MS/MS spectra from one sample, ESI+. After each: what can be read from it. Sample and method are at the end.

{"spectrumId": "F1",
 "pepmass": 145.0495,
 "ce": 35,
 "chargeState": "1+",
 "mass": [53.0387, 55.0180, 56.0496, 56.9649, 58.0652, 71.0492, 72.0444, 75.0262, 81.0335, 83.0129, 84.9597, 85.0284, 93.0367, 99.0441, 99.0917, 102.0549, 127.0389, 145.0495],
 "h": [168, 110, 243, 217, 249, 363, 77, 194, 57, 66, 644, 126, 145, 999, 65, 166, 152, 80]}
The ion is C6H9O4+. Observed at 7.2 min.
Peaks: 53.0387: C4H5+; 55.0180: C3H3O+; 71.0492: C4H7O+; 81.0335: C5H5O+; 83.0129: C4H3O2+; 85.0284: C4H5O2+; 99.0441: C5H7O2+; 127.0389: C6H7O3+; 145.0495: precursor

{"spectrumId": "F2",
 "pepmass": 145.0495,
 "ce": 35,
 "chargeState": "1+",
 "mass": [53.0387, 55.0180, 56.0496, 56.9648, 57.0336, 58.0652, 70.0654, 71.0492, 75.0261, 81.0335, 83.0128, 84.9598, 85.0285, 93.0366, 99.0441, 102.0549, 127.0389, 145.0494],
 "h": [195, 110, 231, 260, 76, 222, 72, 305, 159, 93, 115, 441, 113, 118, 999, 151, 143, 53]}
The ion is C6H9O4+. Observed at 7.0 min.
Peaks: 53.0387: C4H5+; 55.0180: C3H3O+; 57.0336: C3H5O+; 71.0492: C4H7O+; 81.0335: C5H5O+; 83.0128: C4H3O2+; 85.0285: C4H5O2+; 99.0441: C5H7O2+; 127.0389: C6H7O3+; 145.0494: precursor

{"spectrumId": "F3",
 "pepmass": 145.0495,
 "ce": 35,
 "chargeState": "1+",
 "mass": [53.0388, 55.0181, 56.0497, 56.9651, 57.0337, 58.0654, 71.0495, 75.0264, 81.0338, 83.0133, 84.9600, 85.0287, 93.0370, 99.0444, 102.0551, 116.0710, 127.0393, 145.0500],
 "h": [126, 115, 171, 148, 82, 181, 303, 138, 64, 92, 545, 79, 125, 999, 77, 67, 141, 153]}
The ion is C6H9O4+. Observed at 7.4 min.
Peaks: 53.0388: C4H5+; 55.0181: C3H3O+; 57.0337: C3H5O+; 71.0495: C4H7O+; 81.0338: C5H5O+; 83.0133: C4H3O2+; 85.0287: C4H5O2+; 99.0444: C5H7O2+; 127.0393: C6H7O3+; 145.0500: precursor

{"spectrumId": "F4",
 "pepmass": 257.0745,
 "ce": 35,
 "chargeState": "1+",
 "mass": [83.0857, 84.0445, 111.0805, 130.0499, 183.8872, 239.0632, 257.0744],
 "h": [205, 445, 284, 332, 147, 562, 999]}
Best ion formula, uncertain: C8H14N2NaO6+. This ion alone may not settle the call. Observed at 7.3 min.
Peaks: 83.0857: C6H11+; 84.0445: C4H6NO+; 111.0805: C7H11O+; 130.0499: C5H8NO3+; 239.0632: C8H12N2NaO5+; 257.0744: precursor

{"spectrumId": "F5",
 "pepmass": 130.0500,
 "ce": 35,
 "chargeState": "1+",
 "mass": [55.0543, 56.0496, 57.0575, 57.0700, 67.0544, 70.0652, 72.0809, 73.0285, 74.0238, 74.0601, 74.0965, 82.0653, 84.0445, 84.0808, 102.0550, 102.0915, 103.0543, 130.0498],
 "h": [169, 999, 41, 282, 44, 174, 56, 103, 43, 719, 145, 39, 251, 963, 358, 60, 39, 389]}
The ion is C5H8NO3+. Class: Carboxylic acids and derivatives. Observed at 7.0 min.
Peaks: 55.0543: C4H7+; 56.0496: C3H6N+; 73.0285: C3H5O2+; 74.0238: C2H4NO2+; 74.0601: C3H8NO+; 84.0445: C4H6NO+; 102.0550: C4H8NO2+; 130.0498: precursor

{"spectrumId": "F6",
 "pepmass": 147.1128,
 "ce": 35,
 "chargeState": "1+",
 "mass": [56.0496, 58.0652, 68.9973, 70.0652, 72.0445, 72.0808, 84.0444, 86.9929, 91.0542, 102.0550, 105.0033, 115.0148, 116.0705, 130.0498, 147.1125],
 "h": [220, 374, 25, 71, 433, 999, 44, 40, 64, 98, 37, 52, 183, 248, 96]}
The ion is C6H15N2O2+. Observed at 7.1 min.
Peaks: 56.0496: C3H6N+; 58.0652: C3H8N+; 70.0652: C4H8N+; 72.0445: C3H6NO+; 72.0808: C4H10N+; 84.0444: C4H6NO+; 102.0550: C4H8NO2+; 116.0705: C5H10NO2+; 147.1125: precursor

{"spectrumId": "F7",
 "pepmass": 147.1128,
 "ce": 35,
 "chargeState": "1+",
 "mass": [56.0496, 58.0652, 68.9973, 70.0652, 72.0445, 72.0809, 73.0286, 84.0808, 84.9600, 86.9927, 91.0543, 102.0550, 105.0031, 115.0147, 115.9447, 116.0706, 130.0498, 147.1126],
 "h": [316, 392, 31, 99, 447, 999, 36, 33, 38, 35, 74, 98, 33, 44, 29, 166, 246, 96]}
The ion is C6H15N2O2+. Observed at 7.0 min.
Peaks: 56.0496: C3H6N+; 58.0652: C3H8N+; 70.0652: C4H8N+; 72.0445: C3H6NO+; 72.0809: C4H10N+; 102.0550: C4H8NO2+; 116.0706: C5H10NO2+; 147.1126: precursor

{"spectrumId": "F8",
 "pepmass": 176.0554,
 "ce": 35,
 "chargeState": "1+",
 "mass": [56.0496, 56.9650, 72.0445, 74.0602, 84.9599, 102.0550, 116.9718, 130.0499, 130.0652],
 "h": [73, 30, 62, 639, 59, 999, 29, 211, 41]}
The ion is C6H10NO5+. Class: Carboxylic acids and derivatives. Observed at 7.1 min.
Peaks: 56.0496: C3H6N+; 72.0445: C3H6NO+; 74.0602: C3H8NO+; 102.0550: C4H8NO2+; 130.0499: C5H8NO3+

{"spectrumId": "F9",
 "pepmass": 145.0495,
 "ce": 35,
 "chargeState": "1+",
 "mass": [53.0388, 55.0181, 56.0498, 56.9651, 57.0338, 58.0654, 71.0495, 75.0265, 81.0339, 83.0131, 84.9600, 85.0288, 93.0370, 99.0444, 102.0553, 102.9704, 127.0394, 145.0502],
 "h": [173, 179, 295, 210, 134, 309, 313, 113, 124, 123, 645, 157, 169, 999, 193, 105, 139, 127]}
The ion is C6H9O4+. Observed at 7.1 min.
Peaks: 53.0388: C4H5+; 55.0181: C3H3O+; 57.0338: C3H5O+; 71.0495: C4H7O+; 81.0339: C5H5O+; 83.0131: C4H3O2+; 85.0288: C4H5O2+; 99.0444: C5H7O2+; 127.0394: C6H7O3+; 145.0502: precursor

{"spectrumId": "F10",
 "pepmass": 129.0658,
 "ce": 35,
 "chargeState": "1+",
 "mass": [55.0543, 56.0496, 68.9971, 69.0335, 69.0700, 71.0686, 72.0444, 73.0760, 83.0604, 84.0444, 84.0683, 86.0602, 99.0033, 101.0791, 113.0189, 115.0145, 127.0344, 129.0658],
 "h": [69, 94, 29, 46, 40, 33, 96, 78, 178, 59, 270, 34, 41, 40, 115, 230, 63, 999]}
The ion is C5H9N2O2+. Observed at 7.2 min.
Peaks: 55.0543: C4H7+; 56.0496: C3H6N+; 68.9971: C3HO2+; 69.0335: C4H5O+; 72.0444: C3H6NO+; 73.0760: C3H9N2+; 83.0604: C4H7N2+; 84.0444: C4H6NO+; 86.0602: C4H8NO+; 129.0658: precursor

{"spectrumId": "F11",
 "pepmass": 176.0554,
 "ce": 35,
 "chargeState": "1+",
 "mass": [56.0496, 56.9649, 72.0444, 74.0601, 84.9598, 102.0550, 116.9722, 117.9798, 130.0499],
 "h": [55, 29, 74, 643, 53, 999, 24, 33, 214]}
The ion is C6H10NO5+. Class: Carboxylic acids and derivatives. Observed at 7.3 min.
Peaks: 56.0496: C3H6N+; 72.0444: C3H6NO+; 74.0601: C3H8NO+; 102.0550: C4H8NO2+; 130.0499: C5H8NO3+

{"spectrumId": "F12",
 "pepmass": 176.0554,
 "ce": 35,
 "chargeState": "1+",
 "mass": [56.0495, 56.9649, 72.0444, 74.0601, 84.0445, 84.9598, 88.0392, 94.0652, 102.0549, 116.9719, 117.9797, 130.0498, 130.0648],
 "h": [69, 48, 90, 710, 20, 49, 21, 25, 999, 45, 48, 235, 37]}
The ion is C6H10NO5+. Class: Carboxylic acids and derivatives. Observed at 7.2 min.
Peaks: 56.0495: C3H6N+; 72.0444: C3H6NO+; 74.0601: C3H8NO+; 102.0549: C4H8NO2+; 130.0498: C5H8NO3+

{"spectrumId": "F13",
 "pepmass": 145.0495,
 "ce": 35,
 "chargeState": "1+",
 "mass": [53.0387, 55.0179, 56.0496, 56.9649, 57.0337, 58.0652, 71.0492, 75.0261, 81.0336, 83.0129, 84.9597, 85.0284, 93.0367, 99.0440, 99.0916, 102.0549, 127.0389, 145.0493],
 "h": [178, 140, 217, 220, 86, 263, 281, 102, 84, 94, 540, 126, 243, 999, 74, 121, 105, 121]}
The ion is C6H9O4+. Observed at 7.2 min.
Peaks: 53.0387: C4H5+; 55.0179: C3H3O+; 57.0337: C3H5O+; 71.0492: C4H7O+; 81.0336: C5H5O+; 83.0129: C4H3O2+; 85.0284: C4H5O2+; 99.0440: C5H7O2+; 127.0389: C6H7O3+; 145.0493: precursor

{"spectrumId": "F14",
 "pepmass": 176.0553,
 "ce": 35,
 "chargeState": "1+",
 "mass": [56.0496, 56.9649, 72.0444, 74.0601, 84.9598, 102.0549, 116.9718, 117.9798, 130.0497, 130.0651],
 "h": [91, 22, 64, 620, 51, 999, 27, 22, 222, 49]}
The ion is C6H10NO5+. Class: Carboxylic acids and derivatives. Observed at 7.1 min.
Peaks: 56.0496: C3H6N+; 72.0444: C3H6NO+; 74.0601: C3H8NO+; 102.0549: C4H8NO2+; 130.0497: C5H8NO3+

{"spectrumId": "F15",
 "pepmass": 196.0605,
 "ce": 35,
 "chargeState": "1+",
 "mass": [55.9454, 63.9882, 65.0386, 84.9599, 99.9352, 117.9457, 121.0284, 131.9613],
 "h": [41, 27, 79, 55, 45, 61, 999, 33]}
The ion is C9H10NO4+. Observed at 7.0 min.
Peaks: 65.0386: C5H5+; 121.0284: C7H5O2+

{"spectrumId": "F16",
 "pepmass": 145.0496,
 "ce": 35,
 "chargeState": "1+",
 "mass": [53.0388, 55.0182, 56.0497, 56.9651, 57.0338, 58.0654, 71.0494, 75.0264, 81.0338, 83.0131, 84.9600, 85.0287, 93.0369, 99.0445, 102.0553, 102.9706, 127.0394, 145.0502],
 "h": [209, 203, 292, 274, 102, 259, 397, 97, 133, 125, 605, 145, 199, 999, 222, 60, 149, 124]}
The ion is C6H9O4+. Observed at 7.0 min.
Peaks: 53.0388: C4H5+; 55.0182: C3H3O+; 57.0338: C3H5O+; 71.0494: C4H7O+; 81.0338: C5H5O+; 83.0131: C4H3O2+; 85.0287: C4H5O2+; 99.0445: C5H7O2+; 127.0394: C6H7O3+; 145.0502: precursor

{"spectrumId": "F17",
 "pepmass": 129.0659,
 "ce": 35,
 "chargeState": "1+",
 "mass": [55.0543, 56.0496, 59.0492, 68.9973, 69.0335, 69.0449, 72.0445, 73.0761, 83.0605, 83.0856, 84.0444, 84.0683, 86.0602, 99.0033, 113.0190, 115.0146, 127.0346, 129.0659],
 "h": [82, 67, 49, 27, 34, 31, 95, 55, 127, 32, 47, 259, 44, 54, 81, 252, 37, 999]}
The ion is C5H9N2O2+. Observed at 7.1 min.
Peaks: 55.0543: C4H7+; 56.0496: C3H6N+; 59.0492: C3H7O+; 68.9973: C3HO2+; 69.0335: C4H5O+; 69.0449: C3H5N2+; 72.0445: C3H6NO+; 73.0761: C3H9N2+; 83.0605: C4H7N2+; 84.0444: C4H6NO+; 86.0602: C4H8NO+; 129.0659: precursor

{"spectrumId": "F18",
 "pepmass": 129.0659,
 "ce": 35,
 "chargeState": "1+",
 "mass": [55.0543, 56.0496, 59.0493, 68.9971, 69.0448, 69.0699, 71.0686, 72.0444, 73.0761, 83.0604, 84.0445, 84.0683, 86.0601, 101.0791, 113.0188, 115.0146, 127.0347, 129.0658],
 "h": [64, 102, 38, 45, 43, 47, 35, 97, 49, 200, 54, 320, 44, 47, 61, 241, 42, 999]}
The ion is C5H9N2O2+. Observed at 7.0 min.
Peaks: 55.0543: C4H7+; 56.0496: C3H6N+; 59.0493: C3H7O+; 68.9971: C3HO2+; 69.0448: C3H5N2+; 72.0444: C3H6NO+; 73.0761: C3H9N2+; 83.0604: C4H7N2+; 84.0445: C4H6NO+; 86.0601: C4H8NO+; 129.0658: precursor

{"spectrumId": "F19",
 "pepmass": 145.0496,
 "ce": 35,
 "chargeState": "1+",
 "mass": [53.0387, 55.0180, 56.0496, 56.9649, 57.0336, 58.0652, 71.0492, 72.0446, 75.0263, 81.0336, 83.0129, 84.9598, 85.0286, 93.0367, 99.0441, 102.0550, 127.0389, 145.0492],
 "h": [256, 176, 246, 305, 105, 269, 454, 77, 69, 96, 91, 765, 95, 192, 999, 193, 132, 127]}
The ion is C6H9O4+. Observed at 6.9 min.
Peaks: 53.0387: C4H5+; 55.0180: C3H3O+; 57.0336: C3H5O+; 71.0492: C4H7O+; 81.0336: C5H5O+; 83.0129: C4H3O2+; 85.0286: C4H5O2+; 99.0441: C5H7O2+; 127.0389: C6H7O3+; 145.0492: precursor

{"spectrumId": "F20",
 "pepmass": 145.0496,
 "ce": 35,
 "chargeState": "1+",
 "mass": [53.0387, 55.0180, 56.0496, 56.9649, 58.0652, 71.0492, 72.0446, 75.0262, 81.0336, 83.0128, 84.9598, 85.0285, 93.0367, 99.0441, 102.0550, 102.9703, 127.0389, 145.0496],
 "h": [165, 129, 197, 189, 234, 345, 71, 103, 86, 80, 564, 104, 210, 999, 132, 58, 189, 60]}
The ion is C6H9O4+. Observed at 7.3 min.
Peaks: 53.0387: C4H5+; 55.0180: C3H3O+; 71.0492: C4H7O+; 81.0336: C5H5O+; 83.0128: C4H3O2+; 85.0285: C4H5O2+; 99.0441: C5H7O2+; 127.0389: C6H7O3+; 145.0496: precursor

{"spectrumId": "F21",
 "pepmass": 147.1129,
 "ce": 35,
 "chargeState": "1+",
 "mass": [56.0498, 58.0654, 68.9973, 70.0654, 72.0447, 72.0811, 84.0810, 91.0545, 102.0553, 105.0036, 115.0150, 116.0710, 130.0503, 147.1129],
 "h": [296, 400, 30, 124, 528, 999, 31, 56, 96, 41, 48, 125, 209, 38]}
The ion is C6H15N2O2+. Observed at 6.9 min.
Peaks: 56.0498: C3H6N+; 58.0654: C3H8N+; 70.0654: C4H8N+; 72.0447: C3H6NO+; 72.0811: C4H10N+; 102.0553: C4H8NO2+; 116.0710: C5H10NO2+; 147.1129: precursor

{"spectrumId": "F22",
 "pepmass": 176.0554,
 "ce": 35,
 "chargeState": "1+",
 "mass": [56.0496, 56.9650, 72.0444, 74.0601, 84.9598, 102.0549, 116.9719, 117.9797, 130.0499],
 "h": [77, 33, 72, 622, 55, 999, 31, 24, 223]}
The ion is C6H10NO5+. Class: Carboxylic acids and derivatives. Observed at 7.2 min.
Peaks: 56.0496: C3H6N+; 72.0444: C3H6NO+; 74.0601: C3H8NO+; 102.0549: C4H8NO2+; 130.0499: C5H8NO3+

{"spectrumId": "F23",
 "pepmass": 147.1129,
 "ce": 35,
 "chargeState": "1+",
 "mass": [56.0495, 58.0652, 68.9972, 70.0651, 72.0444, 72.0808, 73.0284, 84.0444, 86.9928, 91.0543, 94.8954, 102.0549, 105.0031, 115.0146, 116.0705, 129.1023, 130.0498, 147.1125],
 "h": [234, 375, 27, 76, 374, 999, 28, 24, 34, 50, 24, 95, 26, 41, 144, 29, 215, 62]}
The ion is C6H15N2O2+. Observed at 7.3 min.
Peaks: 56.0495: C3H6N+; 58.0652: C3H8N+; 70.0651: C4H8N+; 72.0444: C3H6NO+; 72.0808: C4H10N+; 102.0549: C4H8NO2+; 116.0705: C5H10NO2+; 147.1125: precursor

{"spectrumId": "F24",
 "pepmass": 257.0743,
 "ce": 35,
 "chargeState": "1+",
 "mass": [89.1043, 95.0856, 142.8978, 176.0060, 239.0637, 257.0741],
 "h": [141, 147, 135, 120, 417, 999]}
The ion is C8H14N2NaO6+. May be an in-source fragment. Observed at 7.2 min.
Peaks: 95.0856: C7H11+; 239.0637: C8H12N2NaO5+; 257.0741: precursor

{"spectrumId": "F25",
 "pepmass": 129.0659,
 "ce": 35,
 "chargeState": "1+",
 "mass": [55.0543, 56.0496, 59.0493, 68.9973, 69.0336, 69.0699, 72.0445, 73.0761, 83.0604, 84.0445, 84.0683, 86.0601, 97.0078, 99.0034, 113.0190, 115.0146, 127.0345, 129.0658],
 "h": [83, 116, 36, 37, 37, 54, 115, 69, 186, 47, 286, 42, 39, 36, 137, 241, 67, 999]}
The ion is C5H9N2O2+. Observed at 7.3 min.
Peaks: 55.0543: C4H7+; 56.0496: C3H6N+; 59.0493: C3H7O+; 68.9973: C3HO2+; 69.0336: C4H5O+; 72.0445: C3H6NO+; 73.0761: C3H9N2+; 83.0604: C4H7N2+; 84.0445: C4H6NO+; 86.0601: C4H8NO+; 129.0658: precursor

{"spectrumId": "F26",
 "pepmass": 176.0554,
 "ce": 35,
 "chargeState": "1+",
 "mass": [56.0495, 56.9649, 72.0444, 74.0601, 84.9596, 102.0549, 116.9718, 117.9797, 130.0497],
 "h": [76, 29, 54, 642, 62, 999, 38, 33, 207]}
The ion is C6H10NO5+. Class: Carboxylic acids and derivatives. Observed at 7.4 min.
Peaks: 56.0495: C3H6N+; 72.0444: C3H6NO+; 74.0601: C3H8NO+; 102.0549: C4H8NO2+; 130.0497: C5H8NO3+

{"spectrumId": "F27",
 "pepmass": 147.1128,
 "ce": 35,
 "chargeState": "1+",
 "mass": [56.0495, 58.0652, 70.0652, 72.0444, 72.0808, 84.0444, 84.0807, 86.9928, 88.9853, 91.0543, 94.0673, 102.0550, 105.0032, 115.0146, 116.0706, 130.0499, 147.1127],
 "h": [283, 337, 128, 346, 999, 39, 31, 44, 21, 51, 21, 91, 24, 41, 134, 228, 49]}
The ion is C6H15N2O2+. Observed at 7.2 min.
Peaks: 56.0495: C3H6N+; 58.0652: C3H8N+; 70.0652: C4H8N+; 72.0444: C3H6NO+; 72.0808: C4H10N+; 102.0550: C4H8NO2+; 116.0706: C5H10NO2+; 147.1127: precursor

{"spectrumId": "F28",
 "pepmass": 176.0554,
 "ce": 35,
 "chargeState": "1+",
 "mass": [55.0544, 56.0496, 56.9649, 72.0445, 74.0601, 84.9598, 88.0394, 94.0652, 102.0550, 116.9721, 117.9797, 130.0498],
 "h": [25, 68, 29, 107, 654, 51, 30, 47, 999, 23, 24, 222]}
The ion is C6H10NO5+. Class: Carboxylic acids and derivatives. Observed at 7.3 min.
Peaks: 56.0496: C3H6N+; 72.0445: C3H6NO+; 74.0601: C3H8NO+; 102.0550: C4H8NO2+; 130.0498: C5H8NO3+

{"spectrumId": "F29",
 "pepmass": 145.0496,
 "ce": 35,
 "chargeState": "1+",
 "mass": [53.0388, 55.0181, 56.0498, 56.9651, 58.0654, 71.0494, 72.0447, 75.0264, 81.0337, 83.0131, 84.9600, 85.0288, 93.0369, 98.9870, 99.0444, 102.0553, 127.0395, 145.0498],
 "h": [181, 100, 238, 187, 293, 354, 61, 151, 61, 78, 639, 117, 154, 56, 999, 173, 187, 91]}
The ion is C6H9O4+. Observed at 7.2 min.
Peaks: 53.0388: C4H5+; 55.0181: C3H3O+; 71.0494: C4H7O+; 81.0337: C5H5O+; 83.0131: C4H3O2+; 85.0288: C4H5O2+; 99.0444: C5H7O2+; 127.0395: C6H7O3+; 145.0498: precursor

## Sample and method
Instrument: Thermo Orbitrap ID-X tribrid
Run type: pooled QC
Run details: chromatography: Reversed phase; Thermo Accucore C18 (100 2.1mm, 2.6um); material: Blood (plasma)
Study: Metabolomics of COVID patients
Repository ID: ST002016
